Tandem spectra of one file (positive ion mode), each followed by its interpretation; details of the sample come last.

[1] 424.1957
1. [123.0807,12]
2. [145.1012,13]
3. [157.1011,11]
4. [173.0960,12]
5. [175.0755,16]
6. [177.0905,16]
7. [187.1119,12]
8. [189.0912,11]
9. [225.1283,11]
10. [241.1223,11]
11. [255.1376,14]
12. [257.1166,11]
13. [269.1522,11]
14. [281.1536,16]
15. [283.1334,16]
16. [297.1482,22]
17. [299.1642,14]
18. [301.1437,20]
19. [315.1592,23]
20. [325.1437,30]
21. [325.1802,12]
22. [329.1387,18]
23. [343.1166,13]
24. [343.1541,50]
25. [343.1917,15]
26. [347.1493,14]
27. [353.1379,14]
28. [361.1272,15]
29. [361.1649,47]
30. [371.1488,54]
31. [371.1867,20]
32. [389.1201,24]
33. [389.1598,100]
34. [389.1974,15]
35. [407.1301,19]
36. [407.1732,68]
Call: Likely formula C21H26O8 ([M+NH4]+, ion C21H30NO8+). It comes off at 5.9 min.
Fragment ions: 123.0807 C8H11O+; 145.1012 C11H13+; 157.1011 C12H13+; 173.0960 C12H13O+; 175.0755 C11H11O2+; 177.0905 C11H13O2+; 187.1119 C13H15O+; 189.0912 C12H13O2+; 225.1283 C16H17O+; 241.1223 C16H17O2+; 255.1376 C17H19O2+; 281.1536 C19H21O2+; 283.1334 C18H19O3+; 297.1482 C19H21O3+; 299.1642 C19H23O3+; 301.1437 C18H21O4+; 315.1592 C19H23O4+; 325.1437 C20H21O4+ (CH9NO4 lost); 329.1387 C19H21O5+ (C2H9NO3 lost); 343.1541 C20H23O5+ (CH7NO3 lost); 347.1493 C19H23O6+ (C2H7NO2 lost); 353.1379 C21H21O5+ (H9NO3 lost); 361.1649 C20H25O6+ (CH5NO2 lost); 371.1488 C21H23O6+ (2 H2O + NH3 lost); 389.1598 C21H25O7+ (H2O + NH3 lost)

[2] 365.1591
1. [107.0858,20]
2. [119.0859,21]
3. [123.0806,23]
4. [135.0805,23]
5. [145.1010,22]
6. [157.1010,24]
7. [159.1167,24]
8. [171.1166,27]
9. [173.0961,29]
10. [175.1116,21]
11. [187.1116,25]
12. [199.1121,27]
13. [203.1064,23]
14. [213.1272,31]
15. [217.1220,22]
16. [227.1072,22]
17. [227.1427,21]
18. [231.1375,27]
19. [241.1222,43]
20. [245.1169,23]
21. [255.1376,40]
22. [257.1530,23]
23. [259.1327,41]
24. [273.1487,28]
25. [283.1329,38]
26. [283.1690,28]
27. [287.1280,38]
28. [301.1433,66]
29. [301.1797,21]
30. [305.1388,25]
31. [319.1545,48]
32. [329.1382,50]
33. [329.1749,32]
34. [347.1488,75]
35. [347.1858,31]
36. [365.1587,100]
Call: Composition C19H25O7+; not identified further. It comes off at 5.9 min.
Fragment ions: 107.0858 C8H11+; 119.0859 C9H11+; 123.0806 C8H11O+; 145.1010 C11H13+; 157.1010 C12H13+; 159.1167 C12H15+; 171.1166 C13H15+; 173.0961 C12H13O+; 175.1116 C12H15O+; 187.1116 C13H15O+; 199.1121 C14H15O+; 203.1064 C13H15O2+; 213.1272 C15H17O+; 217.1220 C14H17O2+; 227.1072 C15H15O2+; 227.1427 C16H19O+; 231.1375 C15H19O2+; 241.1222 C16H17O2+; 245.1169 C15H17O3+; 255.1376 C17H19O2+; 259.1327 C16H19O3+; 273.1487 C17H21O3+ (C2H4O4 lost); 283.1329 C18H19O3+ (CH6O4 lost); 287.1280 C17H19O4+ (C2H6O3 lost); 301.1433 C18H21O4+ (CH2O2 + H2O lost); 305.1388 C17H21O5+ (C2H4O2 lost); 319.1545 C18H23O5+ (CH2O2 lost); 329.1382 C19H21O5+ (2 H2O lost); 347.1488 C19H23O6+ (H2O lost); 365.1587 C19H25O7+ precursor

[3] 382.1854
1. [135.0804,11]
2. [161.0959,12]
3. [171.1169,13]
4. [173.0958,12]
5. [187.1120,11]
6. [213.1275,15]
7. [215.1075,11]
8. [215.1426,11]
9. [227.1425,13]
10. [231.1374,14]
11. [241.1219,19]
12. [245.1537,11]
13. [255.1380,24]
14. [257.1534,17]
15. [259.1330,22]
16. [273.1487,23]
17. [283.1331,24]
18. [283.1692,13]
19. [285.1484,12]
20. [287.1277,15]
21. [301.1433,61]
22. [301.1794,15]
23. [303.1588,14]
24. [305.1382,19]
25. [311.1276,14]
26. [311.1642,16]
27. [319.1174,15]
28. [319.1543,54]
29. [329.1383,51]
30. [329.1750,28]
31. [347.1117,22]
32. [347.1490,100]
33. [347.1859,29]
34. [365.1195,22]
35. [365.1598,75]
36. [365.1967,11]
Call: Likely formula C19H24O7 ([M+NH4]+, ion C19H28NO7+). It comes off at 5.8 min.
Fragment ions: 161.0959 C11H13O+; 171.1169 C13H15+; 173.0958 C12H13O+; 187.1120 C13H15O+; 213.1275 C15H17O+; 215.1075 C14H15O2+; 215.1426 C15H19O+; 227.1425 C16H19O+; 231.1374 C15H19O2+; 241.1219 C16H17O2+; 245.1537 C16H21O2+; 255.1380 C17H19O2+; 257.1534 C17H21O2+; 259.1330 C16H19O3+; 273.1487 C17H21O3+; 283.1331 C18H19O3+ (CH9NO4 lost); 285.1484 C18H21O3+ (CH7NO4 lost); 287.1277 C17H19O4+ (C2H9NO3 lost); 301.1433 C18H21O4+ (CH7NO3 lost); 303.1588 C18H23O4+ (CH5NO3 lost); 305.1382 C17H21O5+ (C2H7NO2 lost); 311.1276 C19H19O4+ (H9NO3 lost); 319.1174 C17H19O6+ (C2H9NO lost); 319.1543 C18H23O5+ (CH5NO2 lost); 329.1383 C19H21O5+ (2 H2O + NH3 lost); 347.1490 C19H23O6+ (H2O + NH3 lost); 365.1598 C19H25O7+ (NH3 lost)

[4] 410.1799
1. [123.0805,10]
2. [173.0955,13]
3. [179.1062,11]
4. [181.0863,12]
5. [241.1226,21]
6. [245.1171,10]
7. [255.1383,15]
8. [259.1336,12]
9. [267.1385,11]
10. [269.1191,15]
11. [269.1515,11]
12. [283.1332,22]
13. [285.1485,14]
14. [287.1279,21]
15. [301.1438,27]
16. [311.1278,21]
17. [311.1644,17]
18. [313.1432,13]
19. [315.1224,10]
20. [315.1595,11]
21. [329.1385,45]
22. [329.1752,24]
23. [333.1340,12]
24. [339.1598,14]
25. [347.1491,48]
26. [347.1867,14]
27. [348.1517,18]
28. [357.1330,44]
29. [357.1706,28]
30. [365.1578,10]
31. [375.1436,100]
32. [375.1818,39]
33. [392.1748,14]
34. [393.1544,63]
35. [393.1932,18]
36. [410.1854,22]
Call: Likely formula C20H24O8 ([M+NH4]+, ion C20H28NO8+). It comes off at 5.8 min.
Fragment ions: 123.0805 C8H11O+; 173.0955 C12H13O+; 179.1062 C11H15O2+; 181.0863 C10H13O3+; 241.1226 C16H17O2+; 245.1171 C15H17O3+; 255.1383 C17H19O2+; 259.1336 C16H19O3+; 267.1385 C18H19O2+; 283.1332 C18H19O3+; 285.1485 C18H21O3+; 287.1279 C17H19O4+; 301.1438 C18H21O4+; 311.1278 C19H19O4+ (CH9NO4 lost); 313.1432 C19H21O4+ (CH7NO4 lost); 315.1224 C18H19O5+ (C2H9NO3 lost); 315.1595 C19H23O4+ (CH5NO4 lost); 329.1385 C19H21O5+ (CH7NO3 lost); 333.1340 C18H21O6+ (C2H7NO2 lost); 347.1491 C19H23O6+ (CH5NO2 lost); 357.1330 C20H21O6+ (2 H2O + NH3 lost); 375.1436 C20H23O7+ (H2O + NH3 lost); 393.1544 C20H25O8+ (NH3 lost); 410.1854 C20H28NO8+ precursor

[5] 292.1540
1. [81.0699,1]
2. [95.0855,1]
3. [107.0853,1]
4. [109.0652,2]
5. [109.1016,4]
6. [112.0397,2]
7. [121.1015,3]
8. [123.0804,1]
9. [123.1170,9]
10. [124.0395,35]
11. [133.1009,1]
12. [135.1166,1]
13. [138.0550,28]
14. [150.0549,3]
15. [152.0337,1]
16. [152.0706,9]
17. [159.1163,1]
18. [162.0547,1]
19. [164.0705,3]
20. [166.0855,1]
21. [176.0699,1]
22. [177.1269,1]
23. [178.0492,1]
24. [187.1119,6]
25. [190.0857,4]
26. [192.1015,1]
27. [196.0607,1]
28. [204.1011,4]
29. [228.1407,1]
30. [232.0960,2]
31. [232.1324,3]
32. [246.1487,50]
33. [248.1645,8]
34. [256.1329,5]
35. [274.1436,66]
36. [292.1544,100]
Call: Likely formula C16H21NO4 ([M+H]+, ion C16H22NO4+). It comes off at 5.9 min.
Fragment ions: 109.1016 C8H13+; 121.1015 C9H13+; 123.1170 C9H15+; 124.0395 C6H6NO2+; 138.0550 C7H8NO2+; 150.0549 C8H8NO2+; 152.0706 C8H10NO2+; 164.0705 C9H10NO2+; 187.1119 C13H15O+; 190.0857 C11H12NO2+; 246.1487 C15H20NO2+ (CH2O2 lost); 248.1645 C15H22NO2+ (CO2 lost); 256.1329 C16H18NO2+ (2 H2O lost); 274.1436 C16H20NO3+ (H2O lost); 292.1544 C16H22NO4+ precursor

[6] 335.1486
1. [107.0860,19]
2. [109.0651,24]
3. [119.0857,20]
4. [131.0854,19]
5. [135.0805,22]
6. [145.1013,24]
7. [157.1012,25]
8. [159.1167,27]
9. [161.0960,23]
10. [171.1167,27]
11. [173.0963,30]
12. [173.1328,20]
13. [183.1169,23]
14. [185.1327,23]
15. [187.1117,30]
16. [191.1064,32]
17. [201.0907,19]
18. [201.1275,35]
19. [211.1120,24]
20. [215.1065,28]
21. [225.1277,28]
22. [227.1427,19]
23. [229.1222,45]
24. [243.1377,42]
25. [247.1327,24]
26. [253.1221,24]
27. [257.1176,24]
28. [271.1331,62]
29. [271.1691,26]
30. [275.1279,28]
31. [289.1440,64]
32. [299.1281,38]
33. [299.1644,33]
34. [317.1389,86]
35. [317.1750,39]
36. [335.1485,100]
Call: Likely formula C18H22O6 ([M+H]+, ion C18H23O6+). It comes off at 5.8 min.
Fragment ions: 107.0860 C8H11+; 109.0651 C7H9O+; 119.0857 C9H11+; 131.0854 C10H11+; 145.1013 C11H13+; 157.1012 C12H13+; 159.1167 C12H15+; 161.0960 C11H13O+; 171.1167 C13H15+; 173.0963 C12H13O+; 173.1328 C13H17+; 183.1169 C14H15+; 185.1327 C14H17+; 187.1117 C13H15O+; 191.1064 C12H15O2+; 201.0907 C13H13O2+; 201.1275 C14H17O+; 211.1120 C15H15O+; 215.1065 C14H15O2+; 225.1277 C16H17O+; 227.1427 C16H19O+; 229.1222 C15H17O2+; 243.1377 C16H19O2+ (C2H4O4 lost); 247.1327 C15H19O3+ (C3H4O3 lost); 253.1221 C17H17O2+ (CH6O4 lost); 257.1176 C16H17O3+ (C2H6O3 lost); 271.1331 C17H19O3+ (CH2O2 + H2O lost); 275.1279 C16H19O4+ (C2H4O2 lost); 289.1440 C17H21O4+ (CH2O2 lost); 299.1281 C18H19O4+ (2 H2O lost); 317.1389 C18H21O5+ (H2O lost); 335.1485 C18H23O6+ precursor

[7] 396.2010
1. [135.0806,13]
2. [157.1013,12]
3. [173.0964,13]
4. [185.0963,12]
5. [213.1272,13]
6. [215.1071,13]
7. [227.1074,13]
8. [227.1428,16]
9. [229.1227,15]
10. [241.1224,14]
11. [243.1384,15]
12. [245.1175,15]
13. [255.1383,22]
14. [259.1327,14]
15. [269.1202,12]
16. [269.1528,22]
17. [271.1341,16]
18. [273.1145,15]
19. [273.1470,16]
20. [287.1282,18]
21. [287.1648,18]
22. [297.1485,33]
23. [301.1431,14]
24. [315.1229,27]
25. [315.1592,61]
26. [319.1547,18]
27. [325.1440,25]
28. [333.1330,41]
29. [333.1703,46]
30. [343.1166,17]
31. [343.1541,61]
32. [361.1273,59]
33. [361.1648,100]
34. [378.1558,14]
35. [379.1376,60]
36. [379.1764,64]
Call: Likely formula C20H26O7 ([M+NH4]+, ion C20H30NO7+). It comes off at 5.9 min.
Fragment ions: 157.1013 C12H13+; 173.0964 C12H13O+; 185.0963 C13H13O+; 213.1272 C15H17O+; 215.1071 C14H15O2+; 227.1428 C16H19O+; 229.1227 C15H17O2+; 243.1384 C16H19O2+; 245.1175 C15H17O3+; 255.1383 C17H19O2+; 259.1327 C16H19O3+; 271.1341 C17H19O3+; 287.1282 C17H19O4+; 287.1648 C18H23O3+; 297.1485 C19H21O3+ (CH9NO4 lost); 301.1431 C18H21O4+ (C2H9NO3 lost); 315.1229 C18H19O5+ (C2H11NO2 lost); 315.1592 C19H23O4+ (CH7NO3 lost); 319.1547 C18H23O5+ (C2H7NO2 lost); 325.1440 C20H21O4+ (H9NO3 lost); 333.1330 C18H21O6+ (C2H9NO lost); 333.1703 C19H25O5+ (CH5NO2 lost); 343.1541 C20H23O5+ (2 H2O + NH3 lost); 361.1648 C20H25O6+ (H2O + NH3 lost); 379.1764 C20H27O7+ (NH3 lost)

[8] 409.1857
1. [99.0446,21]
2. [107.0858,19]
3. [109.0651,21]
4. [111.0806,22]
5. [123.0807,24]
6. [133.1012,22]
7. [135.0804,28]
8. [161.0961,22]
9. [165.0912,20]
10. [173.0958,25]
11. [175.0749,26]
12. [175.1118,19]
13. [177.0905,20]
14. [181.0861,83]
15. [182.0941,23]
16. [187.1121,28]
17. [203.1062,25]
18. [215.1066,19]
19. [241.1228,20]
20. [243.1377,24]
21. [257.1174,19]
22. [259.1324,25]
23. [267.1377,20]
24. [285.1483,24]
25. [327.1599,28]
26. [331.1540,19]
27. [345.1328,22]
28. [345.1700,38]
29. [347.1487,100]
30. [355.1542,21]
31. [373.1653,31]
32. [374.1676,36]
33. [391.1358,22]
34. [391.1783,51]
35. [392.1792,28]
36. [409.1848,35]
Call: Likely formula C21H28O8 ([M+H]+, ion C21H29O8+). It comes off at 5.8 min.
Fragment ions: 99.0446 C5H7O2+; 107.0858 C8H11+; 109.0651 C7H9O+; 111.0806 C7H11O+; 123.0807 C8H11O+; 133.1012 C10H13+; 161.0961 C11H13O+; 165.0912 C10H13O2+; 173.0958 C12H13O+; 175.0749 C11H11O2+; 175.1118 C12H15O+; 177.0905 C11H13O2+; 181.0861 C10H13O3+; 182.0941 C10H14O3+•; 187.1121 C13H15O+; 203.1062 C13H15O2+; 215.1066 C14H15O2+; 241.1228 C16H17O2+; 243.1377 C16H19O2+; 257.1174 C16H17O3+; 259.1324 C16H19O3+; 267.1377 C18H19O2+; 285.1483 C18H21O3+; 327.1599 C20H23O4+ (CH6O4 lost); 331.1540 C19H23O5+ (C2H6O3 lost); 345.1328 C19H21O6+ (C2H8O2 lost); 345.1700 C20H25O5+ (CH2O2 + H2O lost); 347.1487 C19H23O6+ (C2H6O2 lost); 355.1542 C21H23O5+ (3 H2O lost); 373.1653 C21H25O6+ (2 H2O lost); 409.1848 C21H29O8+ precursor

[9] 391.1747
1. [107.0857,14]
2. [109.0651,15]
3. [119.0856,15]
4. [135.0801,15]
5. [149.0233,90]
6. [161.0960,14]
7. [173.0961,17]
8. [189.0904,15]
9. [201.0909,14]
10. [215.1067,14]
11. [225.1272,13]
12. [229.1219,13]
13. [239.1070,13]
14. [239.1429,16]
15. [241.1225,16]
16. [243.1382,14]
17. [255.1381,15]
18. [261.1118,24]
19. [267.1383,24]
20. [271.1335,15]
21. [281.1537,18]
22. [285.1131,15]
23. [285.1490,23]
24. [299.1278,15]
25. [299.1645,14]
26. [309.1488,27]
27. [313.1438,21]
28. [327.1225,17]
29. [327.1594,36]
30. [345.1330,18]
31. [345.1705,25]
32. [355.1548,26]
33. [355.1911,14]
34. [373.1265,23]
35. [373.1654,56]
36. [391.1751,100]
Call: Composition C21H27O7+; not identified further. It comes off at 5.8 min.
Fragment ions: 107.0857 C8H11+; 109.0651 C7H9O+; 119.0856 C9H11+; 149.0233 C8H5O3+; 161.0960 C11H13O+; 173.0961 C12H13O+; 189.0904 C12H13O2+; 201.0909 C13H13O2+; 215.1067 C14H15O2+; 225.1272 C16H17O+; 229.1219 C15H17O2+; 239.1070 C16H15O2+; 239.1429 C17H19O+; 241.1225 C16H17O2+; 243.1382 C16H19O2+; 255.1381 C17H19O2+; 261.1118 C15H17O4+; 267.1383 C18H19O2+; 271.1335 C17H19O3+; 281.1537 C19H21O2+; 285.1131 C17H17O4+; 285.1490 C18H21O3+; 299.1278 C18H19O4+ (C3H8O3 lost); 299.1645 C19H23O3+ (C2H4O4 lost); 309.1488 C20H21O3+ (CH6O4 lost); 313.1438 C19H21O4+ (C2H6O3 lost); 327.1225 C19H19O5+ (C2H8O2 lost); 327.1594 C20H23O4+ (CH2O2 + H2O lost); 345.1330 C19H21O6+ (C2H6O lost); 345.1705 C20H25O5+ (CH2O2 lost); 355.1548 C21H23O5+ (2 H2O lost); 373.1654 C21H25O6+ (H2O lost); 391.1751 C21H27O7+ precursor

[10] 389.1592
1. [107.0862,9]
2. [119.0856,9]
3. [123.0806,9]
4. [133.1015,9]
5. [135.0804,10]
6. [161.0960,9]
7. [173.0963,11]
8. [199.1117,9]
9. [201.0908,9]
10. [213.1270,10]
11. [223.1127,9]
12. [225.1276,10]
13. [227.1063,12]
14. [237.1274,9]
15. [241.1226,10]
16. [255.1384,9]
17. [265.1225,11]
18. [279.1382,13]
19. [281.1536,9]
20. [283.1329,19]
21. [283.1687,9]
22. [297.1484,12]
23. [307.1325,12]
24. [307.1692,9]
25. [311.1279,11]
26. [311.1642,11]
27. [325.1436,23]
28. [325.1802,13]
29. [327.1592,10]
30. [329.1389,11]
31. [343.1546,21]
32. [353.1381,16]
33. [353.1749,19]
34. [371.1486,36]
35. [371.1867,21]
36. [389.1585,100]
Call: Composition C21H25O7+; not identified further. It comes off at 5.8 min.
Fragment ions: 107.0862 C8H11+; 119.0856 C9H11+; 123.0806 C8H11O+; 133.1015 C10H13+; 161.0960 C11H13O+; 173.0963 C12H13O+; 199.1117 C14H15O+; 201.0908 C13H13O2+; 213.1270 C15H17O+; 223.1127 C16H15O+; 225.1276 C16H17O+; 227.1063 C15H15O2+; 237.1274 C17H17O+; 241.1226 C16H17O2+; 255.1384 C17H19O2+; 265.1225 C18H17O2+; 279.1382 C19H19O2+; 281.1536 C19H21O2+; 283.1329 C18H19O3+; 297.1484 C19H21O3+ (C2H4O4 lost); 307.1325 C20H19O3+ (CH6O4 lost); 311.1279 C19H19O4+ (C2H6O3 lost); 311.1642 C20H23O3+ (CH2O4 lost); 325.1436 C20H21O4+ (CH2O2 + H2O lost); 327.1592 C20H23O4+ (CH2O3 lost); 329.1389 C19H21O5+ (C2H4O2 lost); 343.1546 C20H23O5+ (CH2O2 lost); 353.1381 C21H21O5+ (2 H2O lost); 371.1486 C21H23O6+ (H2O lost); 389.1585 C21H25O7+ precursor

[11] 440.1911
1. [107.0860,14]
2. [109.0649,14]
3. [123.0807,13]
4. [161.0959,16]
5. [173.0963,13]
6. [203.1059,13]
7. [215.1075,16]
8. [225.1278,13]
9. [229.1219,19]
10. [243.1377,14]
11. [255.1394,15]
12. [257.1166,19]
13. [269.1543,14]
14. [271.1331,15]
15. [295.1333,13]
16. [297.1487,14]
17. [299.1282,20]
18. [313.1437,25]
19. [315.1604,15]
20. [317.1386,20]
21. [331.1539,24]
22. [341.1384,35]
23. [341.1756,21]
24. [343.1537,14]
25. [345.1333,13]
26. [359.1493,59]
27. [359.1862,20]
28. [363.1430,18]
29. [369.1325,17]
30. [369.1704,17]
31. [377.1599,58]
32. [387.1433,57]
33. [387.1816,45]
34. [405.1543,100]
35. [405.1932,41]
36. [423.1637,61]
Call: Likely formula C21H26O9 ([M+NH4]+, ion C21H30NO9+). It comes off at 5.8 min.
Fragment ions: 107.0860 C8H11+; 109.0649 C7H9O+; 123.0807 C8H11O+; 161.0959 C11H13O+; 173.0963 C12H13O+; 215.1075 C14H15O2+; 225.1278 C16H17O+; 229.1219 C15H17O2+; 243.1377 C16H19O2+; 255.1394 C17H19O2+; 269.1543 C18H21O2+; 271.1331 C17H19O3+; 295.1333 C19H19O3+; 297.1487 C19H21O3+; 299.1282 C18H19O4+; 313.1437 C19H21O4+; 315.1604 C19H23O4+; 317.1386 C18H21O5+; 331.1539 C19H23O5+; 341.1384 C20H21O5+ (CH9NO4 lost); 343.1537 C20H23O5+ (CH7NO4 lost); 345.1333 C19H21O6+ (C2H9NO3 lost); 359.1493 C20H23O6+ (CH7NO3 lost); 377.1599 C20H25O7+ (CH5NO2 lost); 387.1433 C21H23O7+ (2 H2O + NH3 lost); 405.1543 C21H25O8+ (H2O + NH3 lost)

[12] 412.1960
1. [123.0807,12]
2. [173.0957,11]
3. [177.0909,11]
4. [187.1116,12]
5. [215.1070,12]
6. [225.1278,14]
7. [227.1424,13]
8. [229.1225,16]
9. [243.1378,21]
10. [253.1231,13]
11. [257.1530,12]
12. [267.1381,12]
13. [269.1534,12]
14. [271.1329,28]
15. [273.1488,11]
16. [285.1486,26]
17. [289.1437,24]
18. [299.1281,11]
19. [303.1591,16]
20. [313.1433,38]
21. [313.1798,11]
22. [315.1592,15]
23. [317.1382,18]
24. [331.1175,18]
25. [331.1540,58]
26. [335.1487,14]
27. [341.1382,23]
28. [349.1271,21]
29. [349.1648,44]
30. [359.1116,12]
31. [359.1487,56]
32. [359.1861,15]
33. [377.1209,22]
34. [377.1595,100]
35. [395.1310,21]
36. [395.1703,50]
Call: Likely formula C20H26O8 ([M+NH4]+, ion C20H30NO8+). It comes off at 5.9 min.
Fragment ions: 123.0807 C8H11O+; 173.0957 C12H13O+; 177.0909 C11H13O2+; 187.1116 C13H15O+; 215.1070 C14H15O2+; 225.1278 C16H17O+; 229.1225 C15H17O2+; 243.1378 C16H19O2+; 253.1231 C17H17O2+; 267.1381 C18H19O2+; 269.1534 C18H21O2+; 271.1329 C17H19O3+; 273.1488 C17H21O3+; 285.1486 C18H21O3+; 289.1437 C17H21O4+; 299.1281 C18H19O4+; 303.1591 C18H23O4+; 313.1433 C19H21O4+ (CH9NO4 lost); 315.1592 C19H23O4+ (CH7NO4 lost); 317.1382 C18H21O5+ (C2H9NO3 lost); 331.1175 C18H19O6+ (C2H11NO2 lost); 331.1540 C19H23O5+ (CH7NO3 lost); 335.1487 C18H23O6+ (C2H7NO2 lost); 341.1382 C20H21O5+ (H9NO3 lost); 349.1648 C19H25O6+ (CH5NO2 lost); 359.1487 C20H23O6+ (2 H2O + NH3 lost); 377.1595 C20H25O7+ (H2O + NH3 lost); 395.1703 C20H27O8+ (NH3 lost)

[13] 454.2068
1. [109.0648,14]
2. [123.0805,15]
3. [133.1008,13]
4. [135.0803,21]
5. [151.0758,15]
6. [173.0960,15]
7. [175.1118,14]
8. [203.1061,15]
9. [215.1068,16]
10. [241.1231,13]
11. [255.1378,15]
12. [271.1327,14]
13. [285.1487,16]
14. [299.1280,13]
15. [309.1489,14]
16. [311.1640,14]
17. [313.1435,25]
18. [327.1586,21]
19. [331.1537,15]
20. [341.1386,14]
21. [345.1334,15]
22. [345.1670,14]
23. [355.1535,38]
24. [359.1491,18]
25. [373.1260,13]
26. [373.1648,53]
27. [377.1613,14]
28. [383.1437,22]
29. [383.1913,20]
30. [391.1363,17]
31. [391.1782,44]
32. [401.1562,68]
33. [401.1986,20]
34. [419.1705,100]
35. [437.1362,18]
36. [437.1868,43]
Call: Likely formula C22H28O9 ([M+NH4]+, ion C22H32NO9+). It comes off at 5.9 min.
Fragment ions: 109.0648 C7H9O+; 123.0805 C8H11O+; 133.1008 C10H13+; 151.0758 C9H11O2+; 173.0960 C12H13O+; 175.1118 C12H15O+; 203.1061 C13H15O2+; 215.1068 C14H15O2+; 241.1231 C16H17O2+; 255.1378 C17H19O2+; 271.1327 C17H19O3+; 285.1487 C18H21O3+; 309.1489 C20H21O3+; 311.1640 C20H23O3+; 313.1435 C19H21O4+; 327.1586 C20H23O4+; 331.1537 C19H23O5+; 341.1386 C20H21O5+; 345.1334 C19H21O6+; 355.1535 C21H23O5+ (CH9NO4 lost); 359.1491 C20H23O6+ (C2H9NO3 lost); 373.1648 C21H25O6+ (CH7NO3 lost); 377.1613 C20H25O7+ (C2H7NO2 lost); 419.1705 C22H27O8+ (H2O + NH3 lost)

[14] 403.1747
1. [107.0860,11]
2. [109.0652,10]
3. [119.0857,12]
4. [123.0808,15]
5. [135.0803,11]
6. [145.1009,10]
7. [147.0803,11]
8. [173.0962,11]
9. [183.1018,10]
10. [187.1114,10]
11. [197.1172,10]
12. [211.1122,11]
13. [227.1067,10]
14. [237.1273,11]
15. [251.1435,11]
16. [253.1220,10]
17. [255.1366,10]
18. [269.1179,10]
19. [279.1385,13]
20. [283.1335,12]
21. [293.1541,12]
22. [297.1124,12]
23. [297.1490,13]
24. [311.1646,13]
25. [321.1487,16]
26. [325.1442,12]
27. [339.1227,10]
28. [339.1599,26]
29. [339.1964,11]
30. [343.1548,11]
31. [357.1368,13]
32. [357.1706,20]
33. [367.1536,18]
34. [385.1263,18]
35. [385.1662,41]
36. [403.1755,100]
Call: Composition C22H27O7+; not identified further. It comes off at 5.8 min.
Fragment ions: 107.0860 C8H11+; 109.0652 C7H9O+; 119.0857 C9H11+; 123.0808 C8H11O+; 145.1009 C11H13+; 147.0803 C10H11O+; 173.0962 C12H13O+; 183.1018 C10H15O3+; 187.1114 C13H15O+; 197.1172 C11H17O3+; 211.1122 C15H15O+; 227.1067 C15H15O2+; 237.1273 C17H17O+; 251.1435 C18H19O+; 253.1220 C17H17O2+; 269.1179 C17H17O3+; 279.1385 C19H19O2+; 283.1335 C18H19O3+; 293.1541 C20H21O2+; 297.1124 C18H17O4+; 297.1490 C19H21O3+; 311.1646 C20H23O3+ (C2H4O4 lost); 321.1487 C21H21O3+ (CH6O4 lost); 325.1442 C20H21O4+ (C2H6O3 lost); 339.1227 C20H19O5+ (C2H8O2 lost); 339.1599 C21H23O4+ (CH2O2 + H2O lost); 343.1548 C20H23O5+ (C2H4O2 lost); 357.1706 C21H25O5+ (CH2O2 lost); 367.1536 C22H23O5+ (2 H2O lost); 385.1662 C22H25O6+ (H2O lost); 403.1755 C22H27O7+ precursor

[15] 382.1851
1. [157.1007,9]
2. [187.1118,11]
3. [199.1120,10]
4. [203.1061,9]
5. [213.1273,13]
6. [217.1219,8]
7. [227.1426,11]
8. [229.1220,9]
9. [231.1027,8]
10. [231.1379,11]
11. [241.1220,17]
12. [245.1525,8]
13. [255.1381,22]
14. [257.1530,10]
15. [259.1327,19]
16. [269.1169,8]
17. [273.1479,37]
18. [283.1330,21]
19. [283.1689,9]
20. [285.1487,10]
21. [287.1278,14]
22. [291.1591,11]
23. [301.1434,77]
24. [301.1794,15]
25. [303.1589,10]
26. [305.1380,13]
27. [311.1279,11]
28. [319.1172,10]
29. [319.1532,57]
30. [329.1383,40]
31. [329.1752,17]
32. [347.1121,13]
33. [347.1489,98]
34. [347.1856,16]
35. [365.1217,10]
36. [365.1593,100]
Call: Likely formula C19H24O7 ([M+NH4]+, ion C19H28NO7+). It comes off at 5.9 min.
Fragment ions: 157.1007 C12H13+; 187.1118 C13H15O+; 199.1120 C14H15O+; 203.1061 C13H15O2+; 213.1273 C15H17O+; 217.1219 C14H17O2+; 227.1426 C16H19O+; 229.1220 C15H17O2+; 231.1027 C14H15O3+; 231.1379 C15H19O2+; 241.1220 C16H17O2+; 255.1381 C17H19O2+; 259.1327 C16H19O3+; 269.1169 C17H17O3+; 283.1330 C18H19O3+ (CH9NO4 lost); 285.1487 C18H21O3+ (CH7NO4 lost); 287.1278 C17H19O4+ (C2H9NO3 lost); 291.1591 C17H23O4+ (C2H5NO3 lost); 301.1434 C18H21O4+ (CH7NO3 lost); 303.1589 C18H23O4+ (CH5NO3 lost); 305.1380 C17H21O5+ (C2H7NO2 lost); 311.1279 C19H19O4+ (H9NO3 lost); 319.1172 C17H19O6+ (C2H9NO lost); 329.1383 C19H21O5+ (2 H2O + NH3 lost); 347.1489 C19H23O6+ (H2O + NH3 lost); 365.1593 C19H25O7+ (NH3 lost)

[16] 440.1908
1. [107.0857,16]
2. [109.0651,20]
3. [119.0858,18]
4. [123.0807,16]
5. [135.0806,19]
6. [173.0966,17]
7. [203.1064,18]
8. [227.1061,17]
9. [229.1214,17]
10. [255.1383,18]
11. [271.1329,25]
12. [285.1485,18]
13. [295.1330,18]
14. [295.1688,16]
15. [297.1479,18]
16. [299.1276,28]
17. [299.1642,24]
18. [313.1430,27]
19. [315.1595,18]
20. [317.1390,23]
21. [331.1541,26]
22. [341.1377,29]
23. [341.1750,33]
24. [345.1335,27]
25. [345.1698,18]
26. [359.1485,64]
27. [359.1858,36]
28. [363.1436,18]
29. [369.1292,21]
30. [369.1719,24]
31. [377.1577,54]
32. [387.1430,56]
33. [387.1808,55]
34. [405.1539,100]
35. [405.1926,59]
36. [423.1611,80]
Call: Likely formula C21H26O9 ([M+NH4]+, ion C21H30NO9+). It comes off at 5.9 min.
Fragment ions: 107.0857 C8H11+; 109.0651 C7H9O+; 119.0858 C9H11+; 123.0807 C8H11O+; 173.0966 C12H13O+; 203.1064 C13H15O2+; 227.1061 C15H15O2+; 255.1383 C17H19O2+; 271.1329 C17H19O3+; 285.1485 C18H21O3+; 295.1330 C19H19O3+; 295.1688 C20H23O2+; 299.1276 C18H19O4+; 299.1642 C19H23O3+; 313.1430 C19H21O4+; 315.1595 C19H23O4+; 317.1390 C18H21O5+; 331.1541 C19H23O5+; 345.1335 C19H21O6+ (C2H9NO3 lost); 345.1698 C20H25O5+ (CH5NO4 lost); 359.1485 C20H23O6+ (CH7NO3 lost); 363.1436 C19H23O7+ (C2H7NO2 lost); 405.1539 C21H25O8+ (H2O + NH3 lost)

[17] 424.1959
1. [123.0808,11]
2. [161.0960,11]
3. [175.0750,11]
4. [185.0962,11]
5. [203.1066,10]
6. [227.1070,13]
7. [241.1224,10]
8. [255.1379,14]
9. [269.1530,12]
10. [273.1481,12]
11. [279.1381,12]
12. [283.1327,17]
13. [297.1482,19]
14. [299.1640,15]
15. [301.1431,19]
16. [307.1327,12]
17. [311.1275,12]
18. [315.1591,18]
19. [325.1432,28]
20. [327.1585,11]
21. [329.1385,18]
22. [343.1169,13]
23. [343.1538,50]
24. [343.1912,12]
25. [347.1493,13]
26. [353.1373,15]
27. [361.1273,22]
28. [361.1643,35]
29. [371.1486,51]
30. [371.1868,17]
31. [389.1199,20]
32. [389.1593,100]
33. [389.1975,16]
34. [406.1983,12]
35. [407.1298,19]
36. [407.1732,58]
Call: Likely formula C21H26O8 ([M+NH4]+, ion C21H30NO8+). It comes off at 5.8 min.
Fragment ions: 123.0808 C8H11O+; 161.0960 C11H13O+; 175.0750 C11H11O2+; 185.0962 C13H13O+; 203.1066 C13H15O2+; 227.1070 C15H15O2+; 241.1224 C16H17O2+; 255.1379 C17H19O2+; 273.1481 C17H21O3+; 279.1381 C19H19O2+; 283.1327 C18H19O3+; 297.1482 C19H21O3+; 299.1640 C19H23O3+; 301.1431 C18H21O4+; 307.1327 C20H19O3+; 311.1275 C19H19O4+; 315.1591 C19H23O4+; 325.1432 C20H21O4+ (CH9NO4 lost); 327.1585 C20H23O4+ (CH7NO4 lost); 329.1385 C19H21O5+ (C2H9NO3 lost); 343.1538 C20H23O5+ (CH7NO3 lost); 347.1493 C19H23O6+ (C2H7NO2 lost); 361.1643 C20H25O6+ (CH5NO2 lost); 371.1486 C21H23O6+ (2 H2O + NH3 lost); 389.1593 C21H25O7+ (H2O + NH3 lost)

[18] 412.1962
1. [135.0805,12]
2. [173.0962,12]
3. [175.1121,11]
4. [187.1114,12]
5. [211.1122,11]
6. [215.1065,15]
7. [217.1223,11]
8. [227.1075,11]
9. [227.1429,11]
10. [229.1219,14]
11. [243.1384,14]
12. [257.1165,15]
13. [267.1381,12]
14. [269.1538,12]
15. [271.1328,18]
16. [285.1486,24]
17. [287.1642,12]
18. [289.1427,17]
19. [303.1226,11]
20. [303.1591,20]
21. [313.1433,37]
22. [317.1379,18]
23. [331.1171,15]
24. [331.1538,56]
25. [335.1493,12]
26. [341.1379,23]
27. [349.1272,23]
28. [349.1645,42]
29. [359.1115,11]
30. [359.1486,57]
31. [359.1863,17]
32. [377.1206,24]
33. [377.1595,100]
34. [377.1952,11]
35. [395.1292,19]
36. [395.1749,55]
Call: Likely formula C20H26O8 ([M+NH4]+, ion C20H30NO8+). It comes off at 5.8 min.
Fragment ions: 173.0962 C12H13O+; 175.1121 C12H15O+; 187.1114 C13H15O+; 211.1122 C15H15O+; 215.1065 C14H15O2+; 217.1223 C14H17O2+; 227.1429 C16H19O+; 229.1219 C15H17O2+; 243.1384 C16H19O2+; 267.1381 C18H19O2+; 269.1538 C18H21O2+; 271.1328 C17H19O3+; 285.1486 C18H21O3+; 287.1642 C18H23O3+; 303.1226 C17H19O5+; 303.1591 C18H23O4+; 313.1433 C19H21O4+ (CH9NO4 lost); 317.1379 C18H21O5+ (C2H9NO3 lost); 331.1171 C18H19O6+ (C2H11NO2 lost); 331.1538 C19H23O5+ (CH7NO3 lost); 335.1493 C18H23O6+ (C2H7NO2 lost); 341.1379 C20H21O5+ (H9NO3 lost); 349.1645 C19H25O6+ (CH5NO2 lost); 359.1486 C20H23O6+ (2 H2O + NH3 lost); 377.1595 C20H25O7+ (H2O + NH3 lost)

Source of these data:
Source given for the study: environmental samples
Instrument: Q Exactive
Preparation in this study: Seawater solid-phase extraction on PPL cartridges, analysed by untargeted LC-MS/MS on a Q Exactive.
Extract: PPL solid-phase extraction
Material: coastal sea water DOM
Dataset: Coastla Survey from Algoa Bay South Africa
